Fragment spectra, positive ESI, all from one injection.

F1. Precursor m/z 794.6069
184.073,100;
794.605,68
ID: ether phosphatidylcholine; PC O-38:5; C46H84NO7P; [M+H]+. Sum composition; the individual chains are not resolved. Eluted at 62 s.
Fragment ions: m/z 794.605 C46H85NO7P+ (precursor) | m/z 184.073 C5H15NO4P+

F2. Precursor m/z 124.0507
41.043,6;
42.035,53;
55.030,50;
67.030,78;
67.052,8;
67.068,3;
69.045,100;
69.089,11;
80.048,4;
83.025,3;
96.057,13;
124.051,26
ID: Ion C5H6N3O+, likely [M+H]+ of C5H5N3O; structure open. Eluted at 97 s.
Fragment ions: m/z 124.051 C5H6N3O+ (precursor) | m/z 96.057 C4H6N3+ | m/z 69.045 C3H5N2+ | m/z 67.030 C3H3N2+ | m/z 55.030 C2H3N2+ | m/z 42.035 C2H4N+

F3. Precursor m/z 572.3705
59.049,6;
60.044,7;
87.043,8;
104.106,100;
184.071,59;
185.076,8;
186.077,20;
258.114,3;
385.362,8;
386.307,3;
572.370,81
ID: Fragments are those of a lysophosphatidylcholine. Mass fits LPC 22:4, C30H54NO7P, as [M+H]+. The chain is known only by its carbons and double bonds. Eluted at 120 s.
Fragment ions: m/z 572.370 C30H55NO7P+ (precursor) | m/z 186.077 C8H12NO4+ | m/z 104.106 C5H14NO+ | m/z 87.043 C4H7O2+ | m/z 60.044 C2H6NO+ | m/z 59.049 C3H7O+

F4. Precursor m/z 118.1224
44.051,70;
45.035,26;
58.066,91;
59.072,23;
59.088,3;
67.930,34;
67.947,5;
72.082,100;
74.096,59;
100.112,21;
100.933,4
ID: C6H15NO, [M+H]+: N,N-Diethylethanolamine or an isomer (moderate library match). C(C)N(CC)CCO. (Organonitrogen compounds). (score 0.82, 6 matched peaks). Eluted at 127 s.
Fragment ions: m/z 100.112 C6H14N+ | m/z 74.096 C4H12N+ | m/z 72.082 C4H10N+ | m/z 58.066 C3H8N+ | m/z 45.035 C2H5O+ | m/z 44.051 C2H6N+

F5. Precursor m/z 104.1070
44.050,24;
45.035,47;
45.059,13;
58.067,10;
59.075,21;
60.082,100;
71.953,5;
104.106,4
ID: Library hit: Choline; C5H14NO; [M]+; C[N+](C)(C)CCO. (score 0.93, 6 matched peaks). Eluted at 147 s.
Fragment ions: m/z 104.106 C5H14NO+ (precursor) | m/z 60.082 C3H10N+ protonated trimethylamine | m/z 45.035 C2H5O+ | m/z 44.050 C2H6N+

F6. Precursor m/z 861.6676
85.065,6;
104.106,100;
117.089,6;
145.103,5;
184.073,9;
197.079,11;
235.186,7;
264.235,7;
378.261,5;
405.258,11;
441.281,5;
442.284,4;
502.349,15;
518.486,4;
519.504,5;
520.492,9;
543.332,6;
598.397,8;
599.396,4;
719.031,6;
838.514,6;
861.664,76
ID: Not annotated. Eluted at 167 s.

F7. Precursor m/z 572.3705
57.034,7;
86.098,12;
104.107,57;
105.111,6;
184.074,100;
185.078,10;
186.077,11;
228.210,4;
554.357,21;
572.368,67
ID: lysophosphatidylcholine; LPC 22:4; C30H54NO7P; [M+H]+. Eluted at 310 s.
Fragment ions: m/z 572.368 C30H55NO7P+ (precursor) | m/z 554.357 C30H53NO6P+ | m/z 186.077 C8H12NO4+ | m/z 104.107 C5H14NO+ | m/z 86.098 C5H12N+ | m/z 57.034 C3H5O+

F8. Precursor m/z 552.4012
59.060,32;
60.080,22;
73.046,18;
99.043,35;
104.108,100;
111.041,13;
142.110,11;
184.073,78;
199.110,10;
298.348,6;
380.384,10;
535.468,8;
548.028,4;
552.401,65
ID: Level 3: LPC 20:0 | C28H58NO7P | [M+H]+. Branching and the place of the chain on the backbone are not determined. Eluted at 321 s.
Fragment ions: m/z 552.401 C28H59NO7P+ (precursor) | m/z 298.348 C20H44N+ | m/z 184.073 C5H15NO4P+ | m/z 104.108 C5H14NO+ | m/z 99.043 C5H7O2+ | m/z 60.080 C3H10N+

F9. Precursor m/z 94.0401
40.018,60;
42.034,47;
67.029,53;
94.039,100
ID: Ion C4H4N3+, likely [M+H]+ of C4H3N3; structure open. Eluted at 324 s.
Fragment ions: m/z 94.039 C4H4N3+ (precursor) | m/z 67.029 C3H3N2+ | m/z 40.018 C2H2N+

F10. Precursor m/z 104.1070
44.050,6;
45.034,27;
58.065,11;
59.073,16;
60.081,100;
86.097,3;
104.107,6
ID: C5H14NO, seen as [M]+. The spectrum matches Choline, C[N+](C)(C)CCO (MSI level 2). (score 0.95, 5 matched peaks). Eluted at 363 s.
Fragment ions: m/z 104.107 C5H14NO+ (precursor) | m/z 60.081 C3H10N+ protonated trimethylamine | m/z 58.065 C3H8N+ dimethyliminium | m/z 45.034 C2H5O+ | m/z 44.050 C2H6N+

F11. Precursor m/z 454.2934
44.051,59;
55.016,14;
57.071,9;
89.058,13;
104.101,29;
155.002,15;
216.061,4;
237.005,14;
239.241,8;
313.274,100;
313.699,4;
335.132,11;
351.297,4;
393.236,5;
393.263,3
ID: Lipid: LPE 16:0 (C21H44NO7P, [M+H]+). Branching and the place of the chain on the backbone are not determined. Eluted at 589 s.
Fragment ions: m/z 313.274 C19H37O3+ | m/z 216.061 C5H15NO6P+ | m/z 57.071 C4H9+ | m/z 44.051 C2H6N+

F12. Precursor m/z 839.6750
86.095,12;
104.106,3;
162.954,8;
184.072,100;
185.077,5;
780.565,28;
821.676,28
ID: No annotation. Eluted at 598 s.

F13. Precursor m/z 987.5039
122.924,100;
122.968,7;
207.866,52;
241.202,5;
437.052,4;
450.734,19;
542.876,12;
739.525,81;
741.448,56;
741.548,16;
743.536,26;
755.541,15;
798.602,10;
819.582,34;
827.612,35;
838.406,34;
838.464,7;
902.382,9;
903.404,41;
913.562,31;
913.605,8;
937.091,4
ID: Not annotated. Eluted at 626 s.

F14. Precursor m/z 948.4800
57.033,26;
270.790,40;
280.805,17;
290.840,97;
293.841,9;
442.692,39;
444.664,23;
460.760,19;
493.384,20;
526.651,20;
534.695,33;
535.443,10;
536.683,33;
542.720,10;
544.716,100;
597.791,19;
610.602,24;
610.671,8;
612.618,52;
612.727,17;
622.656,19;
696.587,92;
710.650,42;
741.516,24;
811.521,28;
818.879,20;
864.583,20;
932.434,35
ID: Unassigned. Eluted at 658 s.

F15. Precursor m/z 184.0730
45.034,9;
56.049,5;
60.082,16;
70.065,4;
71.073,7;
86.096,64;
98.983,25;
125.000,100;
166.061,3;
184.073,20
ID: Ion formula C5H15NO4P+; adduct and structure open. Eluted at 777 s.
Fragment ions: m/z 184.073 C5H15NO4P+ (precursor) | m/z 125.000 C2H6O4P+ | m/z 98.983 H4O4P+ | m/z 86.096 C5H12N+ | m/z 70.065 C4H8N+ | m/z 60.082 C3H10N+ | m/z 56.049 C3H6N+ | m/z 45.034 C2H5O+

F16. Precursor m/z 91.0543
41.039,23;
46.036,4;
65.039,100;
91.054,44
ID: Ion formula C7H7+; adduct and structure open. Eluted at 785 s.
Fragment ions: m/z 91.054 C7H7+ (precursor) | m/z 65.039 C5H5+ | m/z 41.039 C3H5+

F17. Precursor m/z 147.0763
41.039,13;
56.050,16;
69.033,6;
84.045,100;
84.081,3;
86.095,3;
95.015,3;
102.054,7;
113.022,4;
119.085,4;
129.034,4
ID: Best structure, with high confidence: Glutamine, NC(=O)CCC(N)C(=O)O (C5H10N2O3, [M+H]+). Class: Carboxylic acids and derivatives. Eluted at 786 s.
Fragment ions: m/z 102.054 C4H8NO2+ | m/z 84.045 C4H6NO+ | m/z 69.033 C4H5O+ | m/z 56.050 C3H6N+ | m/z 41.039 C3H5+
Ranked candidates for C5H10N2O3 [M+H]+: Glutamine, NC(=O)CCC(N)C(=O)O, p=92% | other, p=8%

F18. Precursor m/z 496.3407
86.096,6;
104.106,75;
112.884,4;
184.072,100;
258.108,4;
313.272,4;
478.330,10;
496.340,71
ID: lysophosphatidylcholine; LPC 16:0; C24H50NO7P; [M+H]+. Eluted at 823 s.
Fragment ions: m/z 496.340 C24H51NO7P+ (precursor) | m/z 478.330 C24H49NO6P+ | m/z 258.108 C8H21NO6P+ | m/z 184.072 C5H15NO4P+ | m/z 104.106 C5H14NO+ | m/z 86.096 C5H12N+

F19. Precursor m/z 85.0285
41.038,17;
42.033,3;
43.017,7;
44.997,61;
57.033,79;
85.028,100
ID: Ion formula C4H5O2+; adduct and structure open. This ion alone may not settle the call. Eluted at 878 s.
Fragment ions: m/z 85.028 C4H5O2+ (precursor) | m/z 57.033 C3H5O+ | m/z 44.997 CHO2+ | m/z 43.017 C2H3O+ | m/z 41.038 C3H5+

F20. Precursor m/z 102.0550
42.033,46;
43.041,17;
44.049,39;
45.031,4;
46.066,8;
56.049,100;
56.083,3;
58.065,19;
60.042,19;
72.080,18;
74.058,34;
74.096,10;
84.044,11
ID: Ion C4H8NO2+, likely [M+H]+ of C4H7NO2; structure open. Eluted at 878 s.
Fragment ions: m/z 84.044 C4H6NO+ | m/z 74.058 C3H8NO+ | m/z 58.065 C3H8N+ | m/z 56.049 C3H6N+ | m/z 46.066 C2H8N+ | m/z 44.049 C2H6N+ | m/z 42.033 C2H4N+
Ranked candidates for C4H7NO2 [M+H]+: 3-(dimethylamino)oxiran-2-one, CN(C)C1OC1=O, p=10% | 1-methylaziridine-2-carboxylic acid, CN1CC1C(=O)O, p=7% | other, p=83%

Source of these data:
Organism or sample type: Homo sapiens
Acquired on: 6545 Q-TOF LC/MS
Study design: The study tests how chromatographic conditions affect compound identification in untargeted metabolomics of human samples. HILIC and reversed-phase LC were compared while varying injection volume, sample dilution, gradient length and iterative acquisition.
Dose: 10 uL injection
Gradient duration: 120 min
Dataset: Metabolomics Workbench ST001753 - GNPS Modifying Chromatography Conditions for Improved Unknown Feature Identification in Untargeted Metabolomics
